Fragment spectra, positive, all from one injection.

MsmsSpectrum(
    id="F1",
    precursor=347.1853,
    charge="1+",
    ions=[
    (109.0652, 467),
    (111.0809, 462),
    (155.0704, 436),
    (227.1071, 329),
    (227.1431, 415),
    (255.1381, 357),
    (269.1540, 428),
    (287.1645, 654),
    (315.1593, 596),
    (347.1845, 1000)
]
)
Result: Composition C20H27O5+; not identified further. Retention time: 591 s.
Peak formulas, by exact mass: m/z 347.1845 C20H27O5+ precursor | m/z 315.1593 C19H23O4+ (CH4O lost) | m/z 287.1645 C18H23O3+ (C2H4O2 lost) | m/z 269.1540 C18H21O2+ (C2H6O3 lost) | m/z 255.1381 C17H19O2+ (C3H8O3 lost) | m/z 227.1431 C16H19O+ | m/z 227.1071 C15H15O2+ | m/z 155.0704 C8H11O3+ | m/z 111.0809 C7H11O+ | m/z 109.0652 C7H9O+

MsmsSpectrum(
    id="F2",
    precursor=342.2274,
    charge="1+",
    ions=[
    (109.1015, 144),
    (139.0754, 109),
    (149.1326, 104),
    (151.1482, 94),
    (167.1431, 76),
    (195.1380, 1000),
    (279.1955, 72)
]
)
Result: Composition C18H32NO5+; not identified further. Retention time: 588 s.
Peak formulas, by exact mass: m/z 279.1955 C17H27O3+ (CH5NO2 lost) | m/z 195.1380 C12H19O2+ | m/z 167.1431 C11H19O+ | m/z 151.1482 C11H19+ | m/z 149.1326 C11H17+ | m/z 139.0754 C8H11O2+ | m/z 109.1015 C8H13+

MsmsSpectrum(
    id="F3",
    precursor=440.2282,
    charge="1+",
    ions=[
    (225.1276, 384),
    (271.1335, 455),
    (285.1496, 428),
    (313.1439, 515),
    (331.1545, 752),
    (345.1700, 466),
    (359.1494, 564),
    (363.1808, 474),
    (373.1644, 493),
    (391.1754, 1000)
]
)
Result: Likely formula C22H30O8 ([M+NH4]+, ion C22H34NO8+). Retention time: 572 s.
Peak formulas, by exact mass: m/z 391.1754 C21H27O7+ (CH7NO lost) | m/z 363.1808 C20H27O6+ (C2H7NO2 lost) | m/z 359.1494 C20H23O6+ (C2H11NO2 lost) | m/z 345.1700 C20H25O5+ (C2H9NO3 lost) | m/z 331.1545 C19H23O5+ | m/z 313.1439 C19H21O4+ | m/z 225.1276 C16H17O+

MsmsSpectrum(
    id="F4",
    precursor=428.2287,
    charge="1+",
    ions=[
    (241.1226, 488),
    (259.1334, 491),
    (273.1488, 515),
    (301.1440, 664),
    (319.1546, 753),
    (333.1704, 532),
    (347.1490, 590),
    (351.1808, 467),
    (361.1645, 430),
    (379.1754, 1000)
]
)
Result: Likely formula C21H30O8 ([M+NH4]+, ion C21H34NO8+). Retention time: 572 s.
Peak formulas, by exact mass: m/z 379.1754 C20H27O7+ (CH7NO lost) | m/z 361.1645 C20H25O6+ (CH9NO2 lost) | m/z 351.1808 C19H27O6+ (C2H7NO2 lost) | m/z 347.1490 C19H23O6+ (C2H11NO2 lost) | m/z 333.1704 C19H25O5+ (C2H9NO3 lost) | m/z 319.1546 C18H23O5+ | m/z 301.1440 C18H21O4+

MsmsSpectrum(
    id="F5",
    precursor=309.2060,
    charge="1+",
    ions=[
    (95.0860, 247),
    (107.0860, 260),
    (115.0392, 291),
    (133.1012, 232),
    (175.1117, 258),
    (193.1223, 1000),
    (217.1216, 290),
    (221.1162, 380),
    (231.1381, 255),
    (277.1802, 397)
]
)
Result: Composition C18H29O4+; not identified further. Retention time: 610 s.
Peak formulas, by exact mass: m/z 277.1802 C17H25O3+ (CH4O lost) | m/z 231.1381 C15H19O2+ (C3H10O2 lost) | m/z 193.1223 C12H17O2+ | m/z 175.1117 C12H15O+ | m/z 133.1012 C10H13+ | m/z 115.0392 C5H7O3+ | m/z 107.0860 C8H11+ | m/z 95.0860 C7H11+

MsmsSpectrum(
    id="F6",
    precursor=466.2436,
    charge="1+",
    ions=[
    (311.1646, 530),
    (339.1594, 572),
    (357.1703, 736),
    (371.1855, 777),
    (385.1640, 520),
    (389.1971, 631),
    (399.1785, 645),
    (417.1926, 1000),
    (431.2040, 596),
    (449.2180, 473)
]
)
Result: Likely formula C24H32O8 ([M+NH4]+, ion C24H36NO8+). Retention time: 570 s.
Peak formulas, by exact mass: m/z 449.2180 C24H33O8+ (NH3 lost) | m/z 417.1926 C23H29O7+ (CH7NO lost) | m/z 389.1971 C22H29O6+ (C2H7NO2 lost) | m/z 371.1855 C22H27O5+ (C2H9NO3 lost) | m/z 357.1703 C21H25O5+ | m/z 339.1594 C21H23O4+

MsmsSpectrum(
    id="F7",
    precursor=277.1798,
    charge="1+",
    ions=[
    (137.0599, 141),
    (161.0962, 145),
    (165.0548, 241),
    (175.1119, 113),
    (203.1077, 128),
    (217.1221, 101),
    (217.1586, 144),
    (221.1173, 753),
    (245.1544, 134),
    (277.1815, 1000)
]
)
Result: Composition C17H25O3+; not identified further. Retention time: 612 s.
Peak formulas, by exact mass: m/z 277.1815 C17H25O3+ precursor | m/z 245.1544 C16H21O2+ (CH4O lost) | m/z 221.1173 C13H17O3+ (C4H8 lost) | m/z 217.1586 C15H21O+ (C2H4O2 lost) | m/z 203.1077 C13H15O2+ (C4H10O lost) | m/z 175.1119 C12H15O+ | m/z 165.0548 C9H9O3+ | m/z 161.0962 C11H13O+ | m/z 137.0599 C8H9O2+

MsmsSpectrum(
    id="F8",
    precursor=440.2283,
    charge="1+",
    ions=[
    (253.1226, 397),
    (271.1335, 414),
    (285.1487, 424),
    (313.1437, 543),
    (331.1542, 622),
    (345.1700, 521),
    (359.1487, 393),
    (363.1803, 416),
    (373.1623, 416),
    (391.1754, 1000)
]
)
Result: Likely formula C22H30O8 ([M+NH4]+, ion C22H34NO8+). Retention time: 564 s.
Peak formulas, by exact mass: m/z 391.1754 C21H27O7+ (CH7NO lost) | m/z 363.1803 C20H27O6+ (C2H7NO2 lost) | m/z 345.1700 C20H25O5+ (C2H9NO3 lost) | m/z 331.1542 C19H23O5+ | m/z 313.1437 C19H21O4+

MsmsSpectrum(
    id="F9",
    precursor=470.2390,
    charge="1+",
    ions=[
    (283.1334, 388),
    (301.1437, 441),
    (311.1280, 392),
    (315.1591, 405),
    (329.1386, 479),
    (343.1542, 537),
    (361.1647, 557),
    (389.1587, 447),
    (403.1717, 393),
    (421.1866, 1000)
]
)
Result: Likely formula C23H32O9 ([M+NH4]+, ion C23H36NO9+). Retention time: 565 s.
Peak formulas, by exact mass: m/z 421.1866 C22H29O8+ (CH7NO lost) | m/z 361.1647 C20H25O6+ | m/z 343.1542 C20H23O5+

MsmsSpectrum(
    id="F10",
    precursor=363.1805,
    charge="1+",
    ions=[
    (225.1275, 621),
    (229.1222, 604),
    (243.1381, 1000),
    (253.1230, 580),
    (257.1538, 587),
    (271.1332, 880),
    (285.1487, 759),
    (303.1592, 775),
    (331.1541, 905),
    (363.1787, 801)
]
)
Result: No annotation. Retention time: 568 s.

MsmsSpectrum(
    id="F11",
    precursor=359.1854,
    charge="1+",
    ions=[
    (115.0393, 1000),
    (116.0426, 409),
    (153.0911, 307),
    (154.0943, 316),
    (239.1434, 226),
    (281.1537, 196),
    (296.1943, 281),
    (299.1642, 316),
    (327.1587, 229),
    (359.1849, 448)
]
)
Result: Composition C21H27O5+; not identified further. Retention time: 581 s.
Peak formulas, by exact mass: m/z 359.1849 C21H27O5+ precursor | m/z 299.1642 C19H23O3+ (C2H4O2 lost) | m/z 281.1537 C19H21O2+ (C2H6O3 lost) | m/z 239.1434 C17H19O+ | m/z 153.0911 C9H13O2+ | m/z 115.0393 C5H7O3+

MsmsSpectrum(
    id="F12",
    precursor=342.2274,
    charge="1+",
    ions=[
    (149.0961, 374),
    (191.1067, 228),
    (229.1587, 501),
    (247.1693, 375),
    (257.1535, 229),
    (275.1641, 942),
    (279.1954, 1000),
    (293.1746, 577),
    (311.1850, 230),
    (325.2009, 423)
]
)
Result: Likely formula C18H28O5 ([M+NH4]+, ion C18H32NO5+). Retention time: 599 s.
Peak formulas, by exact mass: m/z 325.2009 C18H29O5+ (NH3 lost) | m/z 279.1954 C17H27O3+ (CH5NO2 lost) | m/z 247.1693 C16H23O2+ (C2H9NO3 lost) | m/z 229.1587 C16H21O+ | m/z 149.0961 C10H13O+

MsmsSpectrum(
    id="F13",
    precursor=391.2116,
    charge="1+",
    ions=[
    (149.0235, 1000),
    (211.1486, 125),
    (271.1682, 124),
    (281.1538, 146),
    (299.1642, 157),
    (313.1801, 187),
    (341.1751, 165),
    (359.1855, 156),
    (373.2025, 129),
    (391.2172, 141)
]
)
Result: Composition C22H31O6+; not identified further. Retention time: 592 s.
Peak formulas, by exact mass: m/z 391.2172 C22H31O6+ precursor | m/z 373.2025 C22H29O5+ (H2O lost) | m/z 359.1855 C21H27O5+ (CH4O lost) | m/z 341.1751 C21H25O4+ (CH6O2 lost) | m/z 313.1801 C20H25O3+ (C2H6O3 lost) | m/z 299.1642 C19H23O3+ (C3H8O3 lost) | m/z 281.1538 C19H21O2+ | m/z 211.1486 C16H19+ | m/z 149.0235 C8H5O3+

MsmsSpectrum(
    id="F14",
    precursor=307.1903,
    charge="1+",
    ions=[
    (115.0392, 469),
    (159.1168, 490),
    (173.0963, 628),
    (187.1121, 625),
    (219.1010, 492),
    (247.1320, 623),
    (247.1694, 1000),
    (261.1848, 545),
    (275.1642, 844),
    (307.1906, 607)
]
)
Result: Composition C18H27O4+; not identified further. Another ion of the same compound would help confirm this. Retention time: 593 s.
Peak formulas, by exact mass: m/z 307.1906 C18H27O4+ precursor | m/z 275.1642 C17H23O3+ (CH4O lost) | m/z 247.1694 C16H23O2+ (C2H4O2 lost) | m/z 187.1121 C13H15O+ | m/z 173.0963 C12H13O+ | m/z 159.1168 C12H15+ | m/z 115.0392 C5H7O3+

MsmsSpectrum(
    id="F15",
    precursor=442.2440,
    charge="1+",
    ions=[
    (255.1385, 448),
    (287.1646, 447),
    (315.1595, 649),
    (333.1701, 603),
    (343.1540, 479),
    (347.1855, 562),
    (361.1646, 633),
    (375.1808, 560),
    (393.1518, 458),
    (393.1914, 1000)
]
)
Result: Likely formula C22H32O8 ([M+NH4]+, ion C22H36NO8+). Retention time: 571 s.
Peak formulas, by exact mass: m/z 393.1914 C21H29O7+ (CH7NO lost) | m/z 375.1808 C21H27O6+ (CH9NO2 lost) | m/z 361.1646 C20H25O6+ (C2H11NO2 lost) | m/z 347.1855 C20H27O5+ (C2H9NO3 lost) | m/z 343.1540 C20H23O5+ (C2H13NO3 lost) | m/z 333.1701 C19H25O5+ | m/z 315.1595 C19H23O4+

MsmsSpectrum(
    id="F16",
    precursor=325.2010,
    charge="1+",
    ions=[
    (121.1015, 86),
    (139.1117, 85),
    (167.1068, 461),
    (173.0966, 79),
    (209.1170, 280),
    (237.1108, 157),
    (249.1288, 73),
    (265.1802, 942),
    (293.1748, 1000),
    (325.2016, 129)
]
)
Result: Likely formula C18H28O5 ([M+H]+, ion C18H29O5+). Retention time: 572 s.
Peak formulas, by exact mass: m/z 325.2016 C18H29O5+ precursor | m/z 293.1748 C17H25O4+ (CH4O lost) | m/z 265.1802 C16H25O3+ (C2H4O2 lost) | m/z 173.0966 C12H13O+ | m/z 167.1068 C10H15O2+ | m/z 139.1117 C9H15O+ | m/z 121.1015 C9H13+

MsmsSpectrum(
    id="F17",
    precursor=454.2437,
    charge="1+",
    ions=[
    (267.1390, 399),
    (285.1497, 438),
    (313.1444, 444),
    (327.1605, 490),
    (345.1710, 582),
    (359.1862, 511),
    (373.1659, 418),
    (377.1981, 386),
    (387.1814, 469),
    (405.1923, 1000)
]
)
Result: Likely formula C23H32O8 ([M+NH4]+, ion C23H36NO8+). Retention time: 582 s.
Peak formulas, by exact mass: m/z 405.1923 C22H29O7+ (CH7NO lost) | m/z 387.1814 C22H27O6+ (CH9NO2 lost) | m/z 377.1981 C21H29O6+ (C2H7NO2 lost) | m/z 373.1659 C21H25O6+ (C2H11NO2 lost) | m/z 359.1862 C21H27O5+ (C2H9NO3 lost) | m/z 345.1710 C20H25O5+ | m/z 327.1605 C20H23O4+

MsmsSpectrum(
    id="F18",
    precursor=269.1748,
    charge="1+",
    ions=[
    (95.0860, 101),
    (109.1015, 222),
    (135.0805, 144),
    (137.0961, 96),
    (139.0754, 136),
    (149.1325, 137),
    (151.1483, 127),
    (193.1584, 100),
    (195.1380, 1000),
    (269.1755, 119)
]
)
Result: Likely formula C15H24O4 ([M+H]+, ion C15H25O4+). Retention time: 587 s.
Peak formulas, by exact mass: m/z 269.1755 C15H25O4+ precursor | m/z 195.1380 C12H19O2+ (C3H6O2 lost) | m/z 151.1483 C11H19+ | m/z 149.1325 C11H17+ | m/z 139.0754 C8H11O2+ | m/z 137.0961 C9H13O+ | m/z 135.0805 C9H11O+ | m/z 109.1015 C8H13+ | m/z 95.0860 C7H11+

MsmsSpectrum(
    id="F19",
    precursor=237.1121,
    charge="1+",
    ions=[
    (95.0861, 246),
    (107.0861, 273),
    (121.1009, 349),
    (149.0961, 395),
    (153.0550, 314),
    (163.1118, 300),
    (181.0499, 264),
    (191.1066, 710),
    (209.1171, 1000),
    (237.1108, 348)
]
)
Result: Composition C13H17O4+; not identified further. Retention time: 610 s.
Peak formulas, by exact mass: m/z 237.1108 C13H17O4+ precursor | m/z 209.1171 C12H17O3+ (CO lost) | m/z 191.1066 C12H15O2+ (CH2O2 lost) | m/z 181.0499 C9H9O4+ (C4H8 lost) | m/z 163.1118 C11H15O+ (C2H2O3 lost) | m/z 153.0550 C8H9O3+ (C5H8O lost) | m/z 149.0961 C10H13O+ (C3H4O3 lost) | m/z 121.1009 C9H13+ | m/z 107.0861 C8H11+ | m/z 95.0861 C7H11+

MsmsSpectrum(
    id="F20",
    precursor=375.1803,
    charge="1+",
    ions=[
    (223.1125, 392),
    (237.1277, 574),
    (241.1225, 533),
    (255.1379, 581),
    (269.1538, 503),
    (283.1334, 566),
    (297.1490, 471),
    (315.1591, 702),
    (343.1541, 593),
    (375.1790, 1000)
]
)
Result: No annotation. Retention time: 580 s.

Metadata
Source given for the study: environmental samples
MS platform: Q Exactive
Preparation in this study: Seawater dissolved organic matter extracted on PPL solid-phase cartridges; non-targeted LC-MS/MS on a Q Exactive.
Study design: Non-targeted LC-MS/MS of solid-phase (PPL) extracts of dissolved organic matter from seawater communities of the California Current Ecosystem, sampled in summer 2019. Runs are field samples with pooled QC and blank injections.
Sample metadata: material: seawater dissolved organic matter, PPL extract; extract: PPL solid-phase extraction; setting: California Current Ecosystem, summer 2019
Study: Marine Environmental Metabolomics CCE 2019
